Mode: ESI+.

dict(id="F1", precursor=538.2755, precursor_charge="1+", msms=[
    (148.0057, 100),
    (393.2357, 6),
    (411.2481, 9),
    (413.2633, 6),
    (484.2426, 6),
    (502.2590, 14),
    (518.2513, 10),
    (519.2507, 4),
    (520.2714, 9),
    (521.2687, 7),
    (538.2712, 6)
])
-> C26H45NO7S, [M+Na]+: Taurocholic acid or an isomer (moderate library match). C1CC2(C)C(CC1O)CC(O)C1C2CC(O)C2(C)C(C(C)CCC(=O)NCCS(=O)(=O)O)CCC12 The spectrum does not separate it from taurohyocholic acid (CC(CCC(=O)NCCS(=O)(=O)O)C1CCC2C3C(O)C(O)C4CC(O)CCC4(C)C3CCC12C). Belongs to Lipids and lipid-like molecules / Steroids and steroid derivatives. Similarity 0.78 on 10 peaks. Retention 4.5 min.
Peak formulas, by exact mass: 520.2714 C26H43NNaO6S+ | 148.0057 C4H6NO3S+

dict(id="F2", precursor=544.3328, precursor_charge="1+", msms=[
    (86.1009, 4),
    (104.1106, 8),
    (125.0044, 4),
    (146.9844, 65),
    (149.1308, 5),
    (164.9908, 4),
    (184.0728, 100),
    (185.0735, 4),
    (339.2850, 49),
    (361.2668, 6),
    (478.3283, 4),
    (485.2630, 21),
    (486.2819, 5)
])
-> The ion is C26H52NNaO7P+. Class: Glycerophospholipids. (p = 0.95). Retention 6.6 min.
Peak formulas, by exact mass: 485.2630 C23H43NaO7P+ | 339.2850 C19H40NaO3+ | 146.9844 C4H4O4P+

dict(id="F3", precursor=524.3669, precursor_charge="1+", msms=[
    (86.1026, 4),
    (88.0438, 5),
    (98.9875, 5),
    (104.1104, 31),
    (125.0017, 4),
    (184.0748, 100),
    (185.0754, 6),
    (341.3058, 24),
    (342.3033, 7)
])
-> The ion is C26H55NO7P+. Class: Glycerophospholipids. (p = 1.00). Retention 7.3 min.
Peak formulas, by exact mass: 342.3033 C20H40NO3+ | 341.3058 C21H41O3+

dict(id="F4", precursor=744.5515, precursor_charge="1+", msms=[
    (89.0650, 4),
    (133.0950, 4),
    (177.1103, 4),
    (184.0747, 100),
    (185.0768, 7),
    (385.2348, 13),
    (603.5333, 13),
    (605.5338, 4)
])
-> The ion is C41H79NO8P+. Class: Glycerophospholipids. (p = 0.94). Retention 9.1 min.
Peak formulas, by exact mass: 603.5333 C39H71O4+ | 385.2348 C17H38O7P+

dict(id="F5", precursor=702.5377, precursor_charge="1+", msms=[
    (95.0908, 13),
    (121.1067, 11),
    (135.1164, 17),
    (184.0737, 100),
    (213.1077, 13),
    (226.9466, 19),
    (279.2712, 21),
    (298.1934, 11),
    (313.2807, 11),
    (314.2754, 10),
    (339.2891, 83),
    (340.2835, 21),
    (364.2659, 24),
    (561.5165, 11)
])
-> Ion formula probably C39H77NO7P+. Class: Glycerophospholipids. (p = 0.83). Retention 9.5 min.
Peak formulas, by exact mass: 364.2659 C25H34NO+ | 340.2835 C20H38NO3+ | 339.2891 C21H39O3+ | 135.1164 C10H15+

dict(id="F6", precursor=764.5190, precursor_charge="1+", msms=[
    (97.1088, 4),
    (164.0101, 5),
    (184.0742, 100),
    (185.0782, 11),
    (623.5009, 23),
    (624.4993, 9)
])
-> The ion is C43H75NO8P+. (p = 0.99). Retention 9.6 min.
Peak formulas, by exact mass: 164.0101 C4H7NO4P+

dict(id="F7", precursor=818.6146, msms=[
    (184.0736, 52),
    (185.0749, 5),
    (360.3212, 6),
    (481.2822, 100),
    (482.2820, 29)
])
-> No confident match or formula. Retention 9.7 min.

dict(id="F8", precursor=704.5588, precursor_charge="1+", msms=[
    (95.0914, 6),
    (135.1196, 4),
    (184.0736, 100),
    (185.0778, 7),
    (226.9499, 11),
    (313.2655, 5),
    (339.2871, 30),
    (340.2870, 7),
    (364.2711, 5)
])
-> Level 3: PC O-31:1 | C39H78NO7P | [M+H]+. Sum composition; the individual chains are not resolved. Retention 10.0 min.
Peak formulas, by exact mass: 340.2870 C20H38NO3+

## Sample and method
Species: Mus musculus
Acquired on: maXis 4G
Sample: material: gallbladder; extract: methanol-water (7:3); treatment: PLT bile acid gavage
Title: Bile acids gavage experiment
Keywords: bile acids, mice
Accession: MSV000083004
